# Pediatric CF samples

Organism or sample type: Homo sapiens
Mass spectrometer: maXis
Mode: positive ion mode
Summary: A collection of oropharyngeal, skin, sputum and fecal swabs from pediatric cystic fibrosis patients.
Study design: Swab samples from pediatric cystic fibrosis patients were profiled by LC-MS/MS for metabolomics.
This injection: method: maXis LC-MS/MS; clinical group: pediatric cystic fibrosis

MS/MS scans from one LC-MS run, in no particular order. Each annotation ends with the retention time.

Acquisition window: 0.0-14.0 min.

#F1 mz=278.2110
106.065 <5> C7H8N+
121.028 <4>
134.062 <16>
135.060 <5>
136.067 <3>
149.076 <3>
150.054 <49> C8H8NO2+
151.062 <100> C8H9NO2+•
152.062 <11>
166.086 <25> C9H12NO2+
200.075 <3>
230.934 <3>
260.121 <3>
#F2 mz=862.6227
264.267 <93> C18H34N+
265.268 <19>
282.276 <13>
293.205 <5>
365.133 <7>
490.495 <9> C33H64NO+
502.497 <24> C34H64NO+
503.506 <7>
504.509 <4>
517.381 <8>
518.386 <7>
520.506 <100> C34H66NO2+
521.509 <34>
522.509 <6>
547.385 <4>
682.572 <5>
844.614 <14> C46H86NO12+ (loss of H2O)
845.618 <10> C46H87NO12+•
#F3 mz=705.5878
125.000 <4>
158.961 <5>
184.073 <100> C5H15NO4P+
185.075 <7>
226.951 <13>
227.953 <3>
339.291 <5>
362.924 <2>
365.134 <27>
366.138 <8>
564.538 <2>
566.555 <2>
#F4 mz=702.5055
163.078 <27>
175.131 <11>
184.073 <68> C5H15NO4P+
226.949 <26>
307.256 <32>
311.296 <16>
337.269 <100>
338.277 <22>
339.285 <23>
364.262 <15>
365.132 <69>
378.291 <11>
430.920 <15>
559.499 <15>
561.365 <11>
563.378 <13>
699.560 <15>
700.542 <16>
#F5 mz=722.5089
160.946 <4>
177.109 <6>
184.074 <11>
192.093 <4>
245.141 <6> C15H19NO2+•
247.202 <6>
337.098 <5> C20H18O3P+
343.217 <4>
355.286 <15> C24H37NO+•
355.318 <5>
365.148 <4>
367.117 <4>
395.337 <4>
443.877 <5>
475.227 <4>
579.376 <4>
719.461 <5>
722.509 <100> precursor
#F6 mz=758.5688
143.103 <8>
184.072 <100> C9H12O4+•
185.076 <13>
243.205 <6>
244.211 <7>
260.237 <18> C18H30N+
261.240 <14>
300.290 <6> C18H38NO2+
365.135 <11> C15H26O8P+
445.232 <13> C22H38O7P+
447.317 <8>
560.497 <9>
755.489 <7>
755.547 <8>
755.588 <13>
756.506 <9>
756.564 <11>
758.573 <6> precursor

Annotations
F1 (278.2110): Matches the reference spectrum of 2-Ethylhexyl 4-(dimethylamino)benzoate. Formula C17H27NO2, ion [M+H]+, structure N(C)(C)c1ccc(C(=O)OCC(CC)CCCC)cc1. The spectrum does not separate it from Terbucarb (CNC(=O)Oc1c(C(C)(C)C)cc(C)cc1C(C)(C)C). Class: Benzenoids / Benzene and substituted derivatives. RT = 8.4 min
F2 (862.6227): Hex2Cer 18:1;O2/16:0, C46H87NO13, [M+H]+ (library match). RT = 10.3 min
F3 (705.5878): Fragments are those of a sphingomyelin. Mass fits SM 34:0;O2, C39H81N2O6P, as [M+H]+. RT = 13.2 min
F4 (702.5055): [M+H]+ of PC 30:2, C38H72NO8P (rule-based lipid annotation). RT = 13.1 min
F5 (722.5089): The ion is best explained as C41H73NO7P+. RT = 8.0 min
F6 (758.5688): C42H81NO8P+; most likely C42H80NO8P as [M+H]+. No structure assigned. Class: Glycerophospholipids. RT = 9.4 min
